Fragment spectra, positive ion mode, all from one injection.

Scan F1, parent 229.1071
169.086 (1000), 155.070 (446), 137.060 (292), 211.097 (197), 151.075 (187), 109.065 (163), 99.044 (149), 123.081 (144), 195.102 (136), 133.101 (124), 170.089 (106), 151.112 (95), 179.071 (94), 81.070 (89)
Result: C11H17O5+; most likely C11H16O5 as [M+H]+. No structure assigned. Eluted at 2.7 min.
Annotated peaks: 81.070 C6H9+; 99.044 C5H7O2+; 109.065 C7H9O+; 123.081 C8H11O+; 133.101 C10H13+; 137.060 C8H9O2+; 151.075 C9H11O2+; 151.112 C10H15O+; 155.070 C8H11O3+; 169.086 C9H13O3+; 179.071 C10H11O3+; 211.097 C11H15O4+

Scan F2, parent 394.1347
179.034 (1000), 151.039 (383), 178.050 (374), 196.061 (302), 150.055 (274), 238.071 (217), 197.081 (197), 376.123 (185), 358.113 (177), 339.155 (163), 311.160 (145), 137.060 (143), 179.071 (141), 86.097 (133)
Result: Ion formula C15H24NO11+; adduct and structure open. Eluted at 0.4 min.
Annotated peaks: 86.097 C5H12N+; 137.060 C8H9O2+; 150.055 C8H8NO2+; 151.039 C8H7O3+; 178.050 C9H8NO3+; 179.034 C9H7O4+; 179.071 C10H11O3+; 196.061 C9H10NO4+; 197.081 C10H13O4+; 358.113 C15H20NO9+; 376.123 C15H22NO10+

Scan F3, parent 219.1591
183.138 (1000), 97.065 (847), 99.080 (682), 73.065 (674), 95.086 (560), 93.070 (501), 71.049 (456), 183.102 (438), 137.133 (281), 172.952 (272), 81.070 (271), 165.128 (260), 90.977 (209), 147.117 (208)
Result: C11H23O4+; most likely C11H22O4 as [M+H]+. No structure assigned. Eluted at 2.3 min.
Annotated peaks: 71.049 C4H7O+; 73.065 C4H9O+; 81.070 C6H9+; 93.070 C7H9+; 95.086 C7H11+; 97.065 C6H9O+; 99.080 C6H11O+; 137.133 C10H17+; 147.117 C11H15+; 165.128 C11H17O+; 183.138 C11H19O2+

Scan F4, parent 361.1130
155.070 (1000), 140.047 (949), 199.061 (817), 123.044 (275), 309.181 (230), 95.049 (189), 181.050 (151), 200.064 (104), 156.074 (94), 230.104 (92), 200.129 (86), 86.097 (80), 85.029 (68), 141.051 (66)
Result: C15H21O10+; most likely C15H20O10 as [M+H]+. No structure assigned. Class: Tannins. Eluted at 1.0 min.
Annotated peaks: 85.029 C4H5O2+; 95.049 C6H7O+; 123.044 C7H7O2+; 140.047 C7H8O3+•; 155.070 C8H11O3+; 181.050 C9H9O4+; 199.061 C9H11O5+
Structure candidates for C15H20O10 [M+H]+, most likely first: Benzoic acid + 1O, 2MeO, O-Hex, COc1cc(C(=O)OC2OC(CO)C(O)C(O)C2O)cc(OC)c1O 29%; Glucosyringic acid, COc1cc(C(=O)O)cc(OC)c1OC1OC(CO)C(O)C(O)C1O 13%; something else 58%

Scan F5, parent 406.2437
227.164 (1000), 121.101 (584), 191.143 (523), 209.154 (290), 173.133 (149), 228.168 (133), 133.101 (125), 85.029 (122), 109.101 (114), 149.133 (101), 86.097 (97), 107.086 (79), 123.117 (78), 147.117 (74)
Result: C19H36NO8+; most likely C19H32O8 as [M+NH4]+. No structure assigned. Eluted at 2.8 min.
Annotated peaks: 85.029 C4H5O2+; 107.086 C8H11+; 109.101 C8H13+; 121.101 C9H13+; 123.117 C9H15+; 133.101 C10H13+; 147.117 C11H15+; 149.133 C11H17+; 173.133 C13H17+; 191.143 C13H19O+; 209.154 C13H21O2+; 227.164 C13H23O3+

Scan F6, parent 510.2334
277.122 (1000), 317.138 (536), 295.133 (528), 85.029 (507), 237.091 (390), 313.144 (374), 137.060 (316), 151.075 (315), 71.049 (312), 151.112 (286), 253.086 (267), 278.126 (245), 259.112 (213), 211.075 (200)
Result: C25H36NO10+; most likely C25H32O10 as [M+NH4]+. No structure assigned. Eluted at 2.7 min.
Annotated peaks: 71.049 C4H7O+; 85.029 C4H5O2+; 137.060 C8H9O2+; 151.075 C9H11O2+; 151.112 C10H15O+; 211.075 C14H11O2+; 237.091 C16H13O2+; 253.086 C16H13O3+; 259.112 C19H15O+; 277.122 C19H17O2+; 313.144 C19H21O4+; 317.138 C18H21O5+

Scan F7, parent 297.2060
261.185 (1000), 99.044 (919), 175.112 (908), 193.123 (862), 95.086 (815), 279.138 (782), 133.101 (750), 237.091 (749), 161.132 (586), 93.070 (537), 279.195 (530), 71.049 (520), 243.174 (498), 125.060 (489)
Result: Ion formula C17H29O4+; adduct and structure open. Eluted at 3.1 min.
Annotated peaks: 71.049 C4H7O+; 93.070 C7H9+; 95.086 C7H11+; 99.044 C5H7O2+; 125.060 C7H9O2+; 133.101 C10H13+; 161.132 C12H17+; 193.123 C12H17O2+; 243.174 C17H23O+; 261.185 C17H25O2+; 279.195 C17H27O3+

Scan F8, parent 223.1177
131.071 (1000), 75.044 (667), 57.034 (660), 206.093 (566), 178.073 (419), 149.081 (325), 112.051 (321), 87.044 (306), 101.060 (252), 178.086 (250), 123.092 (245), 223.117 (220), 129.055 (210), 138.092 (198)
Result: Ion formula C9H19O6+; adduct and structure open. Eluted at 0.4 min.
Annotated peaks: 57.034 C3H5O+; 75.044 C3H7O2+; 87.044 C4H7O2+; 101.060 C5H9O2+; 129.055 C6H9O3+; 131.071 C6H11O3+; 149.081 C6H13O4+; 223.117 C9H19O6+ precursor
Structure candidates for C9H18O6 [M+H]+, most likely first: OCC(O)COCC1COC(CO)CO1 15%; OCC(O)COCC1COCC(CO)O1 5%; 3-[(7-hydroxy-1,5-dioxocan-3-yl)oxy]propane-1,2-diol, OCC(O)COC1COCC(O)COC1 4%; 3-[3-hydroxy-2-(oxiran-2-ylmethoxy)propoxy]propane-1,2-diol, OCC(O)COCC(CO)OCC1CO1 3%; something else 73%

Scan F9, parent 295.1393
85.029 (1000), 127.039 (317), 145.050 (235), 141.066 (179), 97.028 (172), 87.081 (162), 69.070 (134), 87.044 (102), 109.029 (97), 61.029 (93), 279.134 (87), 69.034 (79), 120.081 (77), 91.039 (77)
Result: C12H23O8+; most likely C12H22O8 as [M+H]+. No structure assigned. Eluted at 1.8 min.
Annotated peaks: 61.029 C2H5O2+; 69.034 C4H5O+; 69.070 C5H9+; 85.029 C4H5O2+; 87.044 C4H7O2+; 87.081 C5H11O+; 91.039 C3H7O3+; 97.028 C5H5O2+; 109.029 C6H5O2+; 127.039 C6H7O3+; 145.050 C6H9O4+

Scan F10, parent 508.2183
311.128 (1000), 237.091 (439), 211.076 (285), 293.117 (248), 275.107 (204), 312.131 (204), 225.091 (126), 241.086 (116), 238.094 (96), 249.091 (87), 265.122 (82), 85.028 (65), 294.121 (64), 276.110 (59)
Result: C25H34NO10+; most likely C25H30O10 as [M+NH4]+. No structure assigned. Class: Diarylheptanoids. Eluted at 2.5 min.
Annotated peaks: 85.028 C4H5O2+; 211.076 C14H11O2+; 225.091 C15H13O2+; 237.091 C16H13O2+; 241.086 C15H13O3+; 249.091 C17H13O2+; 265.122 C18H17O2+; 275.107 C19H15O2+; 311.128 C19H19O4+

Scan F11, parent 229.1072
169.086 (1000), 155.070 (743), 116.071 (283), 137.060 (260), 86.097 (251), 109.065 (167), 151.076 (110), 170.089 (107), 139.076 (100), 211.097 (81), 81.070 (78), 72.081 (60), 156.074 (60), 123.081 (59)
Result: Best formula C11H16O5 as [M+H]+; not identified further. Eluted at 0.9 min.
Annotated peaks: 81.070 C6H9+; 109.065 C7H9O+; 123.081 C8H11O+; 137.060 C8H9O2+; 139.076 C8H11O2+; 151.076 C9H11O2+; 155.070 C8H11O3+; 169.086 C9H13O3+; 211.097 C11H15O4+

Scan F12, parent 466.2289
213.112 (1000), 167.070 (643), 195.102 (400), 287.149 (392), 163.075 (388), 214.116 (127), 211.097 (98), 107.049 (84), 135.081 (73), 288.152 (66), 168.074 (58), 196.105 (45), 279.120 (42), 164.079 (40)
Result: C20H36NO11+; most likely C20H32O11 as [M+NH4]+. No structure assigned. Eluted at 2.4 min.
Annotated peaks: 107.049 C7H7O+; 135.081 C9H11O+; 163.075 C10H11O2+; 167.070 C9H11O3+; 195.102 C11H15O3+; 211.097 C11H15O4+; 213.112 C11H17O4+; 287.149 C14H23O6+
Structure candidates for C20H32O11 [M+NH4]+, most likely first: COc1cc(CCCO)cc(OC)c1OC(CO)COC1OC(CO)C(O)C(O)C1O (in silico) 14%; COc1cc(OC(CO)COC2OC(CO)C(O)C(O)C2O)c(OC)cc1CCCO 6%; something else 80%
